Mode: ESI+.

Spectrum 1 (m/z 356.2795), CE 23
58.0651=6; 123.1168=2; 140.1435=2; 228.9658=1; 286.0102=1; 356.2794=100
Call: Ion C20H38NO4+, likely [M+H]+ of C20H37NO4; structure open. Class: Fatty Acyls. Observed at 1.6 min.
Fragment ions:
  58.0651: C3H8N+
  123.1168: C9H15+
  140.1435: C9H18N+
  356.2794: precursor

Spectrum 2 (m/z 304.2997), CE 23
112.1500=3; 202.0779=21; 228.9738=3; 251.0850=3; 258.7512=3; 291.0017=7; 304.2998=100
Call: No annotation. Observed at 2.3 min.

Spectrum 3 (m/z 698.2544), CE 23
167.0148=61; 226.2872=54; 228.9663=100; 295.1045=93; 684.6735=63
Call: Unknown. Observed at 1.0 min.

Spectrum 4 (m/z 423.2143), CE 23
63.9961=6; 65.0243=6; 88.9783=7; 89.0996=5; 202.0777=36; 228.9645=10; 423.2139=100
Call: No annotation. Observed at 1.3 min.

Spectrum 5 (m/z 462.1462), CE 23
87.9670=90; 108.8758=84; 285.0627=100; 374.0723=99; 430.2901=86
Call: No confident match or formula. Observed at 1.1 min.

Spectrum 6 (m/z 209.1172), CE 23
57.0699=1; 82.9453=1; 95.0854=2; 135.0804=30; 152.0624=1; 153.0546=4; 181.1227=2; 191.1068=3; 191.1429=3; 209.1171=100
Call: Composition C12H17O3+; not identified further. Observed at 2.0 min.
Fragment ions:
  57.0699: C4H9+
  95.0854: C7H11+
  135.0804: C9H11O+
  153.0546: C8H9O3+
  181.1227: C11H17O2+
  191.1068: C12H15O2+
  209.1171: precursor

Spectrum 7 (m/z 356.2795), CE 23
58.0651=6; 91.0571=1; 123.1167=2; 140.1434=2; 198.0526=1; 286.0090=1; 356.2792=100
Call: Ion C20H38NO4+, likely [M+H]+ of C20H37NO4; structure open. Class: Fatty Acyls. Observed at 1.9 min.
Fragment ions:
  58.0651: C3H8N+
  123.1167: C9H15+
  140.1434: C9H18N+
  356.2792: precursor

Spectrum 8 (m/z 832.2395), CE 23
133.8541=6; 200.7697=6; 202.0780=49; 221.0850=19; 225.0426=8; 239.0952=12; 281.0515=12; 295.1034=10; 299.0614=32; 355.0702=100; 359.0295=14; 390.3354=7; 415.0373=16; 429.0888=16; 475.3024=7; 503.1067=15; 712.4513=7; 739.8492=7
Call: Unknown. Observed at 1.3 min.

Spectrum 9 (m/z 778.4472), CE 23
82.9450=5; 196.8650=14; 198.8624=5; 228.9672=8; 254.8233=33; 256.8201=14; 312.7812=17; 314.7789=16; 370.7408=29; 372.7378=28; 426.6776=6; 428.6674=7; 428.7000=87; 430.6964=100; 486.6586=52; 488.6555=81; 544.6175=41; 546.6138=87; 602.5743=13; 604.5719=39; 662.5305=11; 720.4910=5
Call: Not annotated. Observed at 1.4 min.

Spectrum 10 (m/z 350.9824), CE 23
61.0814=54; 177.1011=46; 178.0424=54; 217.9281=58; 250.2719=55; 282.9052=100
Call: No confident match or formula. Observed at 0.6 min.

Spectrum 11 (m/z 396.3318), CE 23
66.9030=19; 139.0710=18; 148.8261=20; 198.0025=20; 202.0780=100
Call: No annotation. Observed at 1.3 min.

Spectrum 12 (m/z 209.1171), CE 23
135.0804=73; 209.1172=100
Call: Composition C12H17O3+; not identified further. Observed at 1.0 min.
Fragment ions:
  135.0804: C9H11O+
  209.1172: precursor

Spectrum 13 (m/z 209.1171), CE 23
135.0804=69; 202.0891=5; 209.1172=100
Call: Composition C12H17O3+; not identified further. Observed at 0.4 min.
Fragment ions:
  135.0804: C9H11O+
  209.1172: precursor

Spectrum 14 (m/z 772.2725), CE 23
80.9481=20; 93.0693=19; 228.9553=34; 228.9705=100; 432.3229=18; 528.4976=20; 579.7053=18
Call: Unassigned. Observed at 0.9 min.

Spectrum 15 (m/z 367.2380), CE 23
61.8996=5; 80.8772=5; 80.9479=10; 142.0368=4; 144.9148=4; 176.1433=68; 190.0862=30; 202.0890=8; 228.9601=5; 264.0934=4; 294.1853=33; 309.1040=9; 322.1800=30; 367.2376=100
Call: C23H30N2O2, seen as [M+H]+; assigned to 2-Benzyl-2-dimethylamino-1-(4-morpholinophenyl)-1-butanone, CCC(Cc1ccccc1)(C(=O)c1ccc(N2CCOCC2)cc1)N(C)C. Observed at 2.2 min.
Structure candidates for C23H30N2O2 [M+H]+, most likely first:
  2-Benzyl-2-dimethylamino-1-(4-morpholinophenyl)-1-butanone, CCC(Cc1ccccc1)(C(=O)c1ccc(N2CCOCC2)cc1)N(C)C 0.91
  other 0.09
Fragment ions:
  176.1433: C12H18N+
  190.0862: C11H12NO2+
  294.1853: C20H24NO+
  322.1800: C21H24NO2+
  367.2376: precursor

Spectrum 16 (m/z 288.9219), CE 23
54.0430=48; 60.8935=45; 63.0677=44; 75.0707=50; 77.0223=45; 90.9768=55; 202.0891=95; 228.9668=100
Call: Unassigned. Observed at 1.0 min.

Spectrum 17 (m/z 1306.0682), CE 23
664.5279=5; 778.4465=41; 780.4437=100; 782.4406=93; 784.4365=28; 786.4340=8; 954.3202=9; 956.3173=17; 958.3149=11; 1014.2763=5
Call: No annotation. Observed at 1.7 min.

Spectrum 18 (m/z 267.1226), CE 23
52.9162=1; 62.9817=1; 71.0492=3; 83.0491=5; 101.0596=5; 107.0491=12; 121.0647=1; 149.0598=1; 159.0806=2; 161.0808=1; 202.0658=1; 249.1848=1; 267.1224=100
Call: Composition C14H19O5+; not identified further. Observed at 2.1 min.
Fragment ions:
  71.0492: C4H7O+
  83.0491: C5H7O+
  101.0596: C5H9O2+
  107.0491: C7H7O+
  121.0647: C8H9O+
  149.0598: C9H9O2+
  159.0806: C11H11O+
  161.0808: C7H13O4+
  267.1224: precursor

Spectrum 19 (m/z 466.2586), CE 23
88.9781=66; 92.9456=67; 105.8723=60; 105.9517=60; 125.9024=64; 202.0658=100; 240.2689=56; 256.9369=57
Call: No annotation. Observed at 1.1 min.

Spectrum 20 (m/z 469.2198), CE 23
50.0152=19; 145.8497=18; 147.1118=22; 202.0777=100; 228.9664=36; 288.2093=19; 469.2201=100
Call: No confident match or formula. Observed at 1.3 min.

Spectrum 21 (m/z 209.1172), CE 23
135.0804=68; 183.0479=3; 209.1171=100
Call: Composition C12H17O3+; not identified further. Observed at 0.6 min.
Structure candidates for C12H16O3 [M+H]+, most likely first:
  ethyl 2-(4-methoxyphenyl)propanoate, CCOC(=O)C(C)c1ccc(OC)cc1 0.14
  other 0.86
Fragment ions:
  135.0804: C9H11O+
  209.1171: precursor

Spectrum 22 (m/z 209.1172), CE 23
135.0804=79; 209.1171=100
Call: Composition C12H17O3+; not identified further. Observed at 1.4 min.
Fragment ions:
  135.0804: C9H11O+
  209.1171: precursor

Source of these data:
Organism: Homo sapiens
Instrument: Thermo Orbitrap Exploris 240
Study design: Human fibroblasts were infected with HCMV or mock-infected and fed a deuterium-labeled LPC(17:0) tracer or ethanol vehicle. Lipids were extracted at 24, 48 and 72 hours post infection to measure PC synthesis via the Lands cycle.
Treatment: mock infection
Strain: HFF-hTERT fibroblasts
Time: 24 hours post infection
Material: cultured fibroblast cells
Dataset: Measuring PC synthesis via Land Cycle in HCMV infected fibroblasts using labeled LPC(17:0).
